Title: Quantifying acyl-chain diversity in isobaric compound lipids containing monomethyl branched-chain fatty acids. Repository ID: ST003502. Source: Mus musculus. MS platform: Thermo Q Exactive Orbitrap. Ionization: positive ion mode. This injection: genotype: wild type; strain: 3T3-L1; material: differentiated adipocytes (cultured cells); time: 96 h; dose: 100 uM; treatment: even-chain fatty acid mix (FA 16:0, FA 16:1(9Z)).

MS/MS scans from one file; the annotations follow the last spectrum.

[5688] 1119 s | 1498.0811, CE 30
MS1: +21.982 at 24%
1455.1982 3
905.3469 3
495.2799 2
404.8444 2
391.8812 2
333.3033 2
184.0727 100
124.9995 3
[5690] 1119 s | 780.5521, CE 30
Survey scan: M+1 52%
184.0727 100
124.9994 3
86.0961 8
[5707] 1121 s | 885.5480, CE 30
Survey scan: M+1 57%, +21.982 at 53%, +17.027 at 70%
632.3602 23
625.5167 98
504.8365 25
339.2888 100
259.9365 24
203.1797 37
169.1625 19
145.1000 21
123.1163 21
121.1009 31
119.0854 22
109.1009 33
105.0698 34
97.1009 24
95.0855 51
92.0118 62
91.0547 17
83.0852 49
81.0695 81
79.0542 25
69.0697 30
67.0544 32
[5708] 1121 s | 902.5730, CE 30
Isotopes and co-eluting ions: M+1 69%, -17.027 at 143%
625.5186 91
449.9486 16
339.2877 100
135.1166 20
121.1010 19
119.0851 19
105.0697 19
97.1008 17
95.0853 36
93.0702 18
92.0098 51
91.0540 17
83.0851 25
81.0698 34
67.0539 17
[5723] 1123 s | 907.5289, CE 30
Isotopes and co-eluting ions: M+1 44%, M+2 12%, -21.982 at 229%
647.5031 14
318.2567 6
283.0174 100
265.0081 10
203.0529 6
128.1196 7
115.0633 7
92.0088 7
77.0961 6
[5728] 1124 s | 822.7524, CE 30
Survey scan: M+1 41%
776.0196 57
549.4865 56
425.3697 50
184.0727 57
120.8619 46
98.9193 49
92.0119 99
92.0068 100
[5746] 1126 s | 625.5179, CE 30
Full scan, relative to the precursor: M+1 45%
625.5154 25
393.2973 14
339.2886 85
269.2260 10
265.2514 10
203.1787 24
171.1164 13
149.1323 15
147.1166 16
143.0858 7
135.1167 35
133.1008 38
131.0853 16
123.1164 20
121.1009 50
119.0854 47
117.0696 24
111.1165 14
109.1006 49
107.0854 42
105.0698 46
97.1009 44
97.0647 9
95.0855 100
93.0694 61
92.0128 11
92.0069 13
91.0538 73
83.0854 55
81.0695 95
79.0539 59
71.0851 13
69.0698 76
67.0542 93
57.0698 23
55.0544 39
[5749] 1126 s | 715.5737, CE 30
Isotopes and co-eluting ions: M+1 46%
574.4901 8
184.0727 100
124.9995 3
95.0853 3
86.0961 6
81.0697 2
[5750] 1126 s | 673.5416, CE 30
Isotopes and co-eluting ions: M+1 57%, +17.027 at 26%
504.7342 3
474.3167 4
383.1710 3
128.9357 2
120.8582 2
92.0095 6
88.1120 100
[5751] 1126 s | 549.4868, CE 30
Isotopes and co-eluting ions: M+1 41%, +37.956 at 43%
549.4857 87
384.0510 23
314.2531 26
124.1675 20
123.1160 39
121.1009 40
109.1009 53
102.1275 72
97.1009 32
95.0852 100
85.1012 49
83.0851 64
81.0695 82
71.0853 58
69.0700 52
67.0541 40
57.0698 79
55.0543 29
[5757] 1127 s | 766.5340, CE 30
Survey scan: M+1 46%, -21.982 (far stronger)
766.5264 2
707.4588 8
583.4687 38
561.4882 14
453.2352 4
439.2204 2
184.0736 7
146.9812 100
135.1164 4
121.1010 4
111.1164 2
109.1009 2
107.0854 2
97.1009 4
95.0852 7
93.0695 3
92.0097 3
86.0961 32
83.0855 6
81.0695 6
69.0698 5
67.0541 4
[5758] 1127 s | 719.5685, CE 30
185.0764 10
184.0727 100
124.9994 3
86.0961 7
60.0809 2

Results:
5688 (1498.0811): Unknown.
5690 (780.5521): Ion C44H79NO8P+, likely [M+H]+ of C44H78NO8P; structure open. Class: Glycerophospholipids.
Assigned peaks: 86.0961 C5H12N+; 184.0727 C5H15NO4P+
5707 (885.5480): Ion C47H82O13P+, likely [M+H]+ of C47H81O13P; structure open. Class: Glycerophospholipids.
Assigned peaks: 67.0544 C5H7+; 69.0697 C5H9+; 79.0542 C6H7+; 81.0695 C6H9+; 83.0852 C6H11+; 91.0547 C7H7+; 95.0855 C7H11+; 97.1009 C7H13+; 105.0698 C8H9+; 109.1009 C8H13+; 119.0854 C9H11+; 121.1009 C9H13+; 123.1163 C9H15+; 145.1000 C11H13+; 203.1797 C15H23+; 339.2888 C21H39O3+
5708 (902.5730): phosphatidylinositol; PI 38:5; C47H81O13P; [M+NH4]+. Sum composition; the individual chains are not resolved.
Assigned peaks: 67.0539 C5H7+; 81.0698 C6H9+; 83.0851 C6H11+; 91.0540 C7H7+; 93.0702 C7H9+; 95.0853 C7H11+; 97.1008 C7H13+; 105.0697 C8H9+; 119.0851 C9H11+; 121.1010 C9H13+; 135.1166 C10H15+; 339.2877 C21H39O3+; 625.5186 C41H69O4+
5723 (907.5289): Ion C47H81NaO13P+, likely [M+Na]+ of C47H81O13P; structure open. Class: Glycerophospholipids.
Assigned peaks: 203.0529 C6H12NaO6+; 265.0081 C6H11NaO8P+; 283.0174 C6H13NaO9P+; 647.5031 C43H67O4+
5728 (822.7524): No confident match or formula.
5746 (625.5179): Composition C41H69O4+; not identified further. Class: Glycerolipids.
Assigned peaks: 55.0544 C4H7+; 57.0698 C4H9+; 67.0542 C5H7+; 69.0698 C5H9+; 71.0851 C5H11+; 79.0539 C6H7+; 81.0695 C6H9+; 83.0854 C6H11+; 91.0538 C7H7+; 93.0694 C7H9+; 95.0855 C7H11+; 97.0647 C6H9O+; 97.1009 C7H13+; 105.0698 C8H9+; 107.0854 C8H11+; 109.1006 C8H13+; 111.1165 C8H15+; 117.0696 C9H9+; 119.0854 C9H11+; 121.1009 C9H13+; 123.1164 C9H15+; 131.0853 C10H11+; 133.1008 C10H13+; 135.1167 C10H15+; 143.0858 C11H11+; 147.1166 C11H15+; 149.1323 C11H17+; 171.1164 C13H15+; 203.1787 C15H23+; 265.2514 C18H33O+; 269.2260 C20H29+; 339.2886 C21H39O3+; 625.5154 C41H69O4+ precursor
5749 (715.5737): sphingomyelin; SM 35:2;O2; C40H79N2O6P; [M+H]+. Sum composition; the individual chains are not resolved.
Assigned peaks: 86.0961 C5H12N+; 184.0727 C5H15NO4P+
5750 (673.5416): Unknown.
5751 (549.4868): Ion C35H65O4+, likely [M+H-H2O]+ of C35H66O5; structure open. Class: Glycerolipids.
Assigned peaks: 55.0543 C4H7+; 57.0698 C4H9+; 67.0541 C5H7+; 69.0700 C5H9+; 71.0853 C5H11+; 81.0695 C6H9+; 83.0851 C6H11+; 85.1012 C6H13+; 95.0852 C7H11+; 97.1009 C7H13+; 109.1009 C8H13+; 121.1009 C9H13+; 123.1160 C9H15+; 549.4857 C35H65O4+ precursor
5757 (766.5340): Ion C41H78NNaO8P+, likely [M+Na]+ of C41H78NO8P; structure open. Class: Glycerophospholipids.
Assigned peaks: 67.0541 C5H7+; 69.0698 C5H9+; 81.0695 C6H9+; 83.0855 C6H11+; 86.0961 C5H12N+; 95.0852 C7H11+; 121.1010 C9H13+; 146.9812 C2H5NaO4P+; 707.4588 C38H69NaO8P+ (C3H9N lost); 766.5264 C41H78NNaO8P+ precursor
5758 (719.5685): Ion C39H80N2O7P+, likely [M+H]+ of C39H79N2O7P; structure open.
Assigned peaks: 86.0961 C5H12N+; 184.0727 C5H15NO4P+
